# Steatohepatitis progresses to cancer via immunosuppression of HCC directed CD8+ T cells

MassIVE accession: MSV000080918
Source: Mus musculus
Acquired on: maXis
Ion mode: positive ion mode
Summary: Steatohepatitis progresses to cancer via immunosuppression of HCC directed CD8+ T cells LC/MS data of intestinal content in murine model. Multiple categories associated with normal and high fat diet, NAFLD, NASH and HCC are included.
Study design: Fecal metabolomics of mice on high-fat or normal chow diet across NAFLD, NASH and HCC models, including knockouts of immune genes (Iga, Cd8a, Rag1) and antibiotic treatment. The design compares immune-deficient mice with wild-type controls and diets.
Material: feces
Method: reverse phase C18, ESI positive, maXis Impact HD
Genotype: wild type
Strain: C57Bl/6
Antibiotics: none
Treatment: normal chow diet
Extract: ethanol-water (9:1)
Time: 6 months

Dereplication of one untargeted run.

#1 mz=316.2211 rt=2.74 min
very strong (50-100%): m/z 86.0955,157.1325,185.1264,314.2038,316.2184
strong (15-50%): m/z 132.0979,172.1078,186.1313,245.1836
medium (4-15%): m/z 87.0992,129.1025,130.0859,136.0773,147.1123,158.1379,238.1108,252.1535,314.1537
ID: C15H30N3O4+; most likely C15H29N3O4 as [M+H]+. No structure assigned.
Possible structures for C15H29N3O4 [M+H]+ (probability): Ala-Leu-Leu, CC(C)CC(NC(=O)C(CC(C)C)NC(=O)C(C)N)C(=O)O (6%); Ala-Ile-Ile, CCC(C)C(NC(=O)C(NC(=O)C(C)N)C(C)CC)C(=O)O (4%); Ala-Leu-Ile, CCC(C)C(NC(=O)C(CC(C)C)NC(=O)C(C)N)C(=O)O (3%); Ala-Ile-Leu, CCC(C)C(NC(=O)C(C)N)C(=O)NC(CC(C)C)C(=O)O (3%); something else (84%)
Assigned peaks: 86.0955: C5H12N+; 129.1025: C6H13N2O+; 130.0859: C6H12NO2+; 147.1123: C6H15N2O2+; 157.1325: C8H17N2O+; 172.1078: C7H14N3O2+; 185.1264: C9H17N2O2+; 245.1836: C12H25N2O3+ (loss of C3H5NO); 316.2184: C15H30N3O4+ (precursor)

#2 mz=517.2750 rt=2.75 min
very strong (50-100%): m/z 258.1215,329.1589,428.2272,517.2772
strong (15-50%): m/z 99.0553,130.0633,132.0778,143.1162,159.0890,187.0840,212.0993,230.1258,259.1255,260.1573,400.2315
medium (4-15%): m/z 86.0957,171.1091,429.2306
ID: C25H37N6O6+; most likely C25H36N6O6 as [M+H]+. No structure assigned. Class: Polypeptides.
Possible structures for C25H36N6O6 [M+H]+ (probability): CC(N)C(=O)NC(Cc1c[nH]c2ccccc12)C(=O)NC(C)C(=O)NC(C(=O)NC(C)C(=O)O)C(C)C (in silico) (10%); something else (90%)
Assigned peaks: 86.0957: C5H12N+; 99.0553: C4H7N2O+; 130.0633: C9H8N+; 143.1162: C7H15N2O+; 159.0890: C10H11N2+; 187.0840: C11H11N2O+; 230.1258: C13H16N3O+; 258.1215: C14H16N3O2+; 260.1573: C11H22N3O4+; 400.2315: C21H30N5O3+; 428.2272: C22H30N5O4+ (loss of C3H7NO2); 517.2772: C25H37N6O6+ (precursor)

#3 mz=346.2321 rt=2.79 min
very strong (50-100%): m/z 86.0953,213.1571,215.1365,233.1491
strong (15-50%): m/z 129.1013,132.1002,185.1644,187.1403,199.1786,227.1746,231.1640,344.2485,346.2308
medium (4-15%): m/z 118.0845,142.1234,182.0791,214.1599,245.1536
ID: C16H32N3O5+; most likely C16H31N3O5 as [M+H]+. No structure assigned. Class: Polypeptides.
Assigned peaks: 86.0953: C5H12N+; 118.0845: C5H12NO2+; 129.1013: C6H13N2O+; 132.1002: C6H14NO2+; 182.0791: C9H12NO3+; 185.1644: C10H21N2O+; 199.1786: C11H23N2O+; 213.1571: C11H21N2O2+; 215.1365: C10H19N2O3+; 227.1746: C12H23N2O2+; 346.2308: C16H32N3O5+ (precursor)

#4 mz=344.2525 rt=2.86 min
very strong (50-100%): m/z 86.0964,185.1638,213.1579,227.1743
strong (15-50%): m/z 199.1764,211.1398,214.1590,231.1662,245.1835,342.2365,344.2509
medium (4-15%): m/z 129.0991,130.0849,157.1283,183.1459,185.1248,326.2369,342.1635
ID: C17H34N3O4+; most likely C17H33N3O4 as [M+H]+. No structure assigned.
Assigned peaks: 86.0964: C5H12N+; 130.0849: C6H12NO2+; 183.1459: C10H19N2O+; 185.1248: C9H17N2O2+; 185.1638: C10H21N2O+; 213.1579: C11H21N2O2+; 227.1743: C12H23N2O2+; 231.1662: C11H23N2O3+; 245.1835: C12H25N2O3+ (loss of C5H9NO); 344.2509: C17H34N3O4+ (precursor)

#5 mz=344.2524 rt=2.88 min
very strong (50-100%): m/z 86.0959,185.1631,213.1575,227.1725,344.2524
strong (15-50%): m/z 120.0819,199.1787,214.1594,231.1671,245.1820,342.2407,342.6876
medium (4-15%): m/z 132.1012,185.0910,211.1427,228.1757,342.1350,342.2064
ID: C17H34N3O4+; most likely C17H33N3O4 as [M+H]+. No structure assigned. Class: Polypeptides.
Assigned peaks: 86.0959: C5H12N+; 132.1012: C6H14NO2+; 185.0910: C8H13N2O3+; 185.1631: C10H21N2O+; 199.1787: C11H23N2O+; 211.1427: C11H19N2O2+; 213.1575: C11H21N2O2+; 227.1725: C12H23N2O2+; 231.1671: C11H23N2O3+; 245.1820: C12H25N2O3+ (loss of C5H9NO); 344.2524: C17H34N3O4+ (precursor)

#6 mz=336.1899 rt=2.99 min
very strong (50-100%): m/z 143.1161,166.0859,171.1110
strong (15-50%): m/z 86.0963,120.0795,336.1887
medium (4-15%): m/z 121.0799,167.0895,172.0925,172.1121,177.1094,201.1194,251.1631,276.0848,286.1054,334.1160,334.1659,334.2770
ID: C17H26N3O4+; most likely C17H25N3O4 as [M+H]+. No structure assigned.
Possible structures for C17H25N3O4 [M+H]+ (probability): Gly-Leu-Phe, CC(C)CC(NC(=O)CN)C(=O)NC(Cc1ccccc1)C(=O)O (30%); Gly-Ile-Phe, CCC(C)C(NC(=O)CN)C(=O)NC(Cc1ccccc1)C(=O)O (7%); something else (63%)
Assigned peaks: 86.0963: C5H12N+; 120.0795: C8H10N+; 143.1161: C7H15N2O+; 166.0859: C9H12NO2+; 171.1110: C8H15N2O2+; 201.1194: C9H17N2O3+; 251.1631: C15H23O3+ (loss of C2H3N3O); 336.1887: C17H26N3O4+ (precursor)

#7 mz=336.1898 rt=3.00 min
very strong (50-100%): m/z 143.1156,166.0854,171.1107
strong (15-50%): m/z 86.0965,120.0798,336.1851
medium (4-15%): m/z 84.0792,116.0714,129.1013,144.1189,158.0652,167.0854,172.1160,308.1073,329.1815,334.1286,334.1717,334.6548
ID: C17H26N3O4+; most likely C17H25N3O4 as [M+H]+. No structure assigned.
Possible structures for C17H25N3O4 [M+H]+ (probability): Gly-Leu-Phe, CC(C)CC(NC(=O)CN)C(=O)NC(Cc1ccccc1)C(=O)O (20%); Leu-Gly-Phe, CC(C)CC(N)C(=O)NCC(=O)NC(Cc1ccccc1)C(=O)O (5%); Val-Ala-Phe, CC(NC(=O)C(N)C(C)C)C(=O)NC(Cc1ccccc1)C(=O)O (4%); something else (71%)
Assigned peaks: 84.0792: C5H10N+; 86.0965: C5H12N+; 116.0714: C5H10NO2+; 120.0798: C8H10N+; 129.1013: C6H13N2O+; 143.1156: C7H15N2O+; 166.0854: C9H12NO2+; 167.0854: C13H11+; 171.1107: C8H15N2O2+; 336.1851: C17H26N3O4+ (precursor)

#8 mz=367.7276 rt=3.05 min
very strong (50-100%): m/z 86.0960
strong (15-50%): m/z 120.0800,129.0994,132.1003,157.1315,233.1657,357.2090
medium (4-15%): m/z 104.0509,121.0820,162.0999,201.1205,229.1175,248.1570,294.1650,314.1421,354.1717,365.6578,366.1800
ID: No confident match or formula.

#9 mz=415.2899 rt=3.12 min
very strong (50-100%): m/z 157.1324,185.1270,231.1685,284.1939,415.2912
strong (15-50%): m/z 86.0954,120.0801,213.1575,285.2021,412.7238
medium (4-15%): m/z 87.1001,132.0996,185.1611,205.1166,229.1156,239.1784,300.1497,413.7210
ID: C20H39N4O5+; most likely C20H38N4O5 as [M+H]+. No structure assigned. Class: Polypeptides.
Assigned peaks: 86.0954: C5H12N+; 120.0801: C8H10N+; 157.1324: C8H17N2O+; 185.1270: C9H17N2O2+; 205.1166: C8H17N2O4+; 213.1575: C11H21N2O2+; 229.1156: C10H17N2O4+; 231.1685: C11H23N2O3+; 239.1784: C18H23+; 284.1939: C14H26N3O3+; 300.1497: C13H22N3O5+; 415.2912: C20H39N4O5+ (precursor)

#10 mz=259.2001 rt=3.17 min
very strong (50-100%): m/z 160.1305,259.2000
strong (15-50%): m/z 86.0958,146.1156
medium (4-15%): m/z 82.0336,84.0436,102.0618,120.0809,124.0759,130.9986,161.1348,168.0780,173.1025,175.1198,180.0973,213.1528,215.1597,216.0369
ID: C13H27N2O3+; most likely C13H26N2O3 as [M+H]+. No structure assigned. Class: Carboxylic acids and derivatives.
Assigned peaks: 84.0436: C4H6NO+; 86.0958: C5H12N+; 120.0809: C8H10N+; 124.0759: C7H10NO+; 146.1156: C7H16NO2+; 160.1305: C8H18NO2+ (loss of C5H9NO); 175.1198: C11H15N2+ (loss of C2H12O3); 259.2000: C13H27N2O3+ (precursor)

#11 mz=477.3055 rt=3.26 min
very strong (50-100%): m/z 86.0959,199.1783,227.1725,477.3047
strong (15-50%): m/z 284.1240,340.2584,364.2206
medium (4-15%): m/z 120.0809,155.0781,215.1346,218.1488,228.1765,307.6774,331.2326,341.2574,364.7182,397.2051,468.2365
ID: Not annotated.

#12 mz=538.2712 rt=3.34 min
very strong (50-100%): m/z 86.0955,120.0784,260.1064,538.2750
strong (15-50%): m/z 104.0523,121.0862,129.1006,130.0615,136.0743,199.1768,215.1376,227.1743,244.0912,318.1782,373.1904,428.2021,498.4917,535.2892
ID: Unknown.

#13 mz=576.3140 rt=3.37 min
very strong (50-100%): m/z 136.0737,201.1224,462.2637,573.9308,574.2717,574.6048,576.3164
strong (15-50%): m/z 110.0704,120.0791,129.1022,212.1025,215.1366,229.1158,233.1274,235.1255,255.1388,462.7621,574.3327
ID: No annotation.

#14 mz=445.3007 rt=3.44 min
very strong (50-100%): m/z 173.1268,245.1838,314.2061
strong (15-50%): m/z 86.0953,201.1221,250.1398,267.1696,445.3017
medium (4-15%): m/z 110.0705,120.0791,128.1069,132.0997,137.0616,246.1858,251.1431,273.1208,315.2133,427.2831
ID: C21H41N4O6+; most likely C21H40N4O6 as [M+H]+. No structure assigned.
Assigned peaks: 86.0953: C5H12N+; 110.0705: C5H8N3+; 120.0791: C8H10N+; 128.1069: C7H14NO+; 173.1268: C8H17N2O2+; 201.1221: C9H17N2O3+; 245.1838: C12H25N2O3+; 250.1398: C9H20N3O5+; 427.2831: C21H39N4O5+ (loss of H2O); 445.3017: C21H41N4O6+ (precursor)

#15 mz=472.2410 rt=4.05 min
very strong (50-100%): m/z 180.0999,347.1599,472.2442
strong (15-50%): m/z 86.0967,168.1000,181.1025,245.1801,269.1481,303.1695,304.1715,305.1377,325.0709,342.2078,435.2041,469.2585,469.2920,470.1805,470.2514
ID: No annotation.

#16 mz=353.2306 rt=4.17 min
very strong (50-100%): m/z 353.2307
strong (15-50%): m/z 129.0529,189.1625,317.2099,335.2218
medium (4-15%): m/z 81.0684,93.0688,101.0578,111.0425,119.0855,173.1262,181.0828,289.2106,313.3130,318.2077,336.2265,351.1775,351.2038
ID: Ion formula C20H33O5+; adduct and structure open.
Assigned peaks: 81.0684: C6H9+; 93.0688: C7H9+; 101.0578: C5H9O2+; 111.0425: C6H7O2+; 119.0855: C9H11+; 129.0529: C6H9O3+; 181.0828: C10H13O3+; 189.1625: C14H21+; 289.2106: C19H29O2+ (loss of CH2O2 + H2O); 317.2099: C20H29O3+ (loss of 2 H2O); 335.2218: C20H31O4+ (loss of H2O); 353.2307: C20H33O5+ (precursor)

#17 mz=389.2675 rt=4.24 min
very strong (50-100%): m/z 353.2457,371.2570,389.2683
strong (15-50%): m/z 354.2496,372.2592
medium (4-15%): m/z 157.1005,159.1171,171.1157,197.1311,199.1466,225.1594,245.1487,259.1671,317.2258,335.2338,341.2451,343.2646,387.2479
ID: Ion formula C24H37O4+; adduct and structure open. Class: Steroids and steroid derivatives.
Assigned peaks: 157.1005: C12H13+; 159.1171: C12H15+; 171.1157: C13H15+; 197.1311: C15H17+; 199.1466: C15H19+; 225.1594: C17H21+; 259.1671: C17H23O2+; 317.2258: C24H29+ (loss of H8O4); 335.2338: C24H31O+ (loss of 3 H2O); 341.2451: C23H33O2+ (loss of CH4O2); 353.2457: C24H33O2+ (loss of 2 H2O); 371.2570: C24H35O3+ (loss of H2O); 389.2683: C24H37O4+ (precursor)

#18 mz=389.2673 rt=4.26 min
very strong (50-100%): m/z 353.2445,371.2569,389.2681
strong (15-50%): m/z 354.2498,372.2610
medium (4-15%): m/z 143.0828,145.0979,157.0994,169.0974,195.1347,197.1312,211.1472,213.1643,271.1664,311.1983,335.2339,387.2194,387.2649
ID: Ion formula C24H37O4+; adduct and structure open. Class: Steroids and steroid derivatives.
Assigned peaks: 143.0828: C11H11+; 157.0994: C12H13+; 195.1347: C12H19O2+; 197.1312: C15H17+; 211.1472: C16H19+; 213.1643: C16H21+; 271.1664: C18H23O2+; 311.1983: C21H27O2+ (loss of C3H10O2); 335.2339: C24H31O+ (loss of 3 H2O); 353.2445: C24H33O2+ (loss of 2 H2O); 371.2569: C24H35O3+ (loss of H2O); 389.2681: C24H37O4+ (precursor)

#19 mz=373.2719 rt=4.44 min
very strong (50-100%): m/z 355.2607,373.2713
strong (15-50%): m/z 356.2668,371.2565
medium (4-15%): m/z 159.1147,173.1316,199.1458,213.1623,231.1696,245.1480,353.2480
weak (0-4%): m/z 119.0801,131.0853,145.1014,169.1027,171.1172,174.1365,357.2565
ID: Ion formula C24H37O3+; adduct and structure open. Class: Steroids and steroid derivatives.
Assigned peaks: 159.1147: C12H15+; 173.1316: C13H17+; 199.1458: C15H19+; 213.1623: C16H21+; 355.2607: C24H35O2+ (loss of H2O); 373.2713: C24H37O3+ (precursor)

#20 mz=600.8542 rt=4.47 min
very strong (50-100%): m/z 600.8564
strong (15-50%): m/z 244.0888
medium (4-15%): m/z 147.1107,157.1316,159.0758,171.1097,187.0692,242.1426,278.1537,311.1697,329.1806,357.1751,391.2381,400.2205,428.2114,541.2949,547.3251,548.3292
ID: Unassigned.

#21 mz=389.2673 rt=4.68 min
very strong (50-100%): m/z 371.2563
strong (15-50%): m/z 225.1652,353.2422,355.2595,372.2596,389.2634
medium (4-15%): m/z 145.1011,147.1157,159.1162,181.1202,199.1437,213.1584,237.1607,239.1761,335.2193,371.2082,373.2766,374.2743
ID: Ion formula C24H37O4+; adduct and structure open.
Possible structures for C24H36O4 [M+H]+ (probability): 3,12-Diketocholanic acid, CC(CCC(=O)O)C1CCC2C3CCC4CC(=O)CCC4(C)C3CC(=O)C12C (25%); 3,11-Dioxo-5beta-cholan-24-oic Acid, CC(CCC(=O)O)C1CCC2C3CCC4CC(=O)CCC4(C)C3C(=O)CC12C (7%); something else (68%)
Assigned peaks: 145.1011: C11H13+; 147.1157: C11H15+; 159.1162: C12H15+; 181.1202: C11H17O2+; 239.1761: C18H23+; 335.2193: C20H31O4+ (loss of C4H6); 353.2422: C24H33O2+ (loss of 2 H2O); 371.2563: C24H35O3+ (loss of H2O); 389.2634: C24H37O4+ (precursor)

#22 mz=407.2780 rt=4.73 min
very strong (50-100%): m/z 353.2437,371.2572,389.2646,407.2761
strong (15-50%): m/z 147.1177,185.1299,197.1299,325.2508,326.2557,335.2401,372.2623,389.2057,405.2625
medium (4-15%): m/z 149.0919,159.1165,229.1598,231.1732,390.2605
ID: C24H39O5+; most likely C24H38O5 as [M+H]+. No structure assigned. Class: Steroids and steroid derivatives.
Possible structures for C24H38O5 [M+H]+ (probability): 3-alpha-7-beta-12-keto, CC(CCC(=O)O)C1CCC2C3C(O)CC4CC(O)CCC4(C)C3CC(=O)C12C (21%); 3alpha,12beta-Dihydroxy-11-oxo-5beta-cholan-24-oic Acid, CC(CCC(=O)O)C1CCC2C3CCC4CC(O)CCC4(C)C3C(=O)C(O)C12C (12%); 3alpha,9alpha-Dihydroxy-11-oxo-5beta-cholan-24-oic Acid, CC(CCC(=O)O)C1CCC2C3CCC4CC(O)CCC4(C)C3(O)C(=O)CC12C (8%); CC(CCC(=O)O)C1CC(=O)C2C3CCC4CC(O)CCC4(C)C3CC(O)C12C (5%); CC(CCC(=O)O)C1CCC2C3C(O)CC4CC(O)CCC4(C)C3C(=O)CC12C (4%); something else (50%)
Assigned peaks: 159.1165: C12H15+; 185.1299: C14H17+; 197.1299: C15H17+; 231.1732: C16H23O+; 325.2508: C23H33O+ (loss of CH6O4); 353.2437: C24H33O2+ (loss of 3 H2O); 371.2572: C24H35O3+ (loss of 2 H2O); 389.2646: C24H37O4+ (loss of H2O); 407.2761: C24H39O5+ (precursor)

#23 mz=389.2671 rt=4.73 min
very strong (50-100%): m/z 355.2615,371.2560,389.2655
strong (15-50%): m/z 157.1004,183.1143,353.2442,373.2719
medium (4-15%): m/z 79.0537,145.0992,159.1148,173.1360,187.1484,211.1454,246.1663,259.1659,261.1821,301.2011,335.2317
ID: Ion formula C24H37O4+; adduct and structure open. Class: Steroids and steroid derivatives.
Assigned peaks: 79.0537: C6H7+; 145.0992: C11H13+; 157.1004: C12H13+; 159.1148: C12H15+; 183.1143: C14H15+; 187.1484: C14H19+; 211.1454: C16H19+; 259.1659: C17H23O2+; 261.1821: C17H25O2+; 335.2317: C24H31O+ (loss of 3 H2O); 353.2442: C24H33O2+ (loss of 2 H2O); 371.2560: C24H35O3+ (loss of H2O); 389.2655: C24H37O4+ (precursor)

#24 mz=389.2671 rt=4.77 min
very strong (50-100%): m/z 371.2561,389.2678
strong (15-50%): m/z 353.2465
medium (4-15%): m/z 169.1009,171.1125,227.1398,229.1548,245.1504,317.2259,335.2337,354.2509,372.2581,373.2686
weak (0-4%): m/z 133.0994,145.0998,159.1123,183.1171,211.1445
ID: Ion formula C24H37O4+; adduct and structure open. Class: Steroids and steroid derivatives.
Assigned peaks: 133.0994: C10H13+; 145.0998: C11H13+; 169.1009: C13H13+; 183.1171: C14H15+; 211.1445: C16H19+; 227.1398: C16H19O+; 229.1548: C16H21O+; 245.1504: C16H21O2+; 317.2259: C24H29+ (loss of H8O4); 335.2337: C24H31O+ (loss of 3 H2O); 353.2465: C24H33O2+ (loss of 2 H2O); 371.2561: C24H35O3+ (loss of H2O); 389.2678: C24H37O4+ (precursor)

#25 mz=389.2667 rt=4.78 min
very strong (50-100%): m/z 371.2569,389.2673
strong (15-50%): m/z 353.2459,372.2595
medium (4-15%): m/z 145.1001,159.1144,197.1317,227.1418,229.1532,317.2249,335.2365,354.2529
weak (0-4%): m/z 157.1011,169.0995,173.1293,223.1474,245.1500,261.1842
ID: Ion formula C24H37O4+; adduct and structure open. Class: Steroids and steroid derivatives.
Assigned peaks: 145.1001: C11H13+; 157.1011: C12H13+; 159.1144: C12H15+; 169.0995: C13H13+; 173.1293: C13H17+; 197.1317: C15H17+; 227.1418: C16H19O+; 245.1500: C16H21O2+; 261.1842: C17H25O2+; 317.2249: C24H29+ (loss of H8O4); 335.2365: C24H31O+ (loss of 3 H2O); 353.2459: C24H33O2+ (loss of 2 H2O); 371.2569: C24H35O3+ (loss of H2O); 389.2673: C24H37O4+ (precursor)

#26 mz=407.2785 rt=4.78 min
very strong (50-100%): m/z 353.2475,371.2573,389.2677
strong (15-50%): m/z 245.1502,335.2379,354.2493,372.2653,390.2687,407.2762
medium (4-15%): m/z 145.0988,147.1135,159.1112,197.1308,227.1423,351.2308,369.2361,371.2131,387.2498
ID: Ion formula C24H39O5+; adduct and structure open. Class: Steroids and steroid derivatives.
Assigned peaks: 145.0988: C11H13+; 197.1308: C15H17+; 245.1502: C16H21O2+; 335.2379: C24H31O+ (loss of H8O4); 353.2475: C24H33O2+ (loss of 3 H2O); 371.2573: C24H35O3+ (loss of 2 H2O); 389.2677: C24H37O4+ (loss of H2O); 407.2762: C24H39O5+ (precursor)

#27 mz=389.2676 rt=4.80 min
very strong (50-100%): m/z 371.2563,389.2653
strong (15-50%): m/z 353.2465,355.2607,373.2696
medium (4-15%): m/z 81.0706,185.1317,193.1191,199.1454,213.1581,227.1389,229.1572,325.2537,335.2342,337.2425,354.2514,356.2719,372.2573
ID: Ion formula C24H37O4+; adduct and structure open. Class: Steroids and steroid derivatives.
Assigned peaks: 81.0706: C6H9+; 185.1317: C14H17+; 193.1191: C12H17O2+; 199.1454: C15H19+; 227.1389: C16H19O+; 229.1572: C16H21O+; 325.2537: C23H33O+ (loss of CH2O2 + H2O); 335.2342: C24H31O+ (loss of 3 H2O); 353.2465: C24H33O2+ (loss of 2 H2O); 371.2563: C24H35O3+ (loss of H2O); 389.2653: C24H37O4+ (precursor)

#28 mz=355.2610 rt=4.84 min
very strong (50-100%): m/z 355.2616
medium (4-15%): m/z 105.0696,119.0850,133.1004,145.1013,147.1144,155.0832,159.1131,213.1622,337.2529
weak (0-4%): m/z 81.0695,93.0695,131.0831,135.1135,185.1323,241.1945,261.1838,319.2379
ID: Ion formula C24H35O2+; adduct and structure open. Possibly formed in the source.
Assigned peaks: 81.0695: C6H9+; 93.0695: C7H9+; 105.0696: C8H9+; 119.0850: C9H11+; 131.0831: C10H11+; 133.1004: C10H13+; 145.1013: C11H13+; 147.1144: C11H15+; 155.0832: C12H11+; 185.1323: C14H17+; 213.1622: C16H21+; 241.1945: C18H25+; 261.1838: C17H25O2+ (loss of C7H10); 319.2379: C24H31+ (loss of 2 H2O); 337.2529: C24H33O+ (loss of H2O); 355.2616: C24H35O2+ (precursor)

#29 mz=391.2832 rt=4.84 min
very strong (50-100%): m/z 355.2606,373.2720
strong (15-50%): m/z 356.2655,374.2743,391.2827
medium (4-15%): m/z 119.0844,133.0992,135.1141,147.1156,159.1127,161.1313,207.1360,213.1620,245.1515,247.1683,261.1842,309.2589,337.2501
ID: Ion formula C24H39O4+; adduct and structure open. Class: Steroids and steroid derivatives.
Assigned peaks: 119.0844: C9H11+; 133.0992: C10H13+; 135.1141: C10H15+; 147.1156: C11H15+; 161.1313: C12H17+; 207.1360: C13H19O2+; 213.1620: C16H21+; 245.1515: C16H21O2+; 247.1683: C16H23O2+; 261.1842: C17H25O2+; 309.2589: C23H33+ (loss of CH6O4); 337.2501: C24H33O+ (loss of 3 H2O); 355.2606: C24H35O2+ (loss of 2 H2O); 373.2720: C24H37O3+ (loss of H2O); 391.2827: C24H39O4+ (precursor)
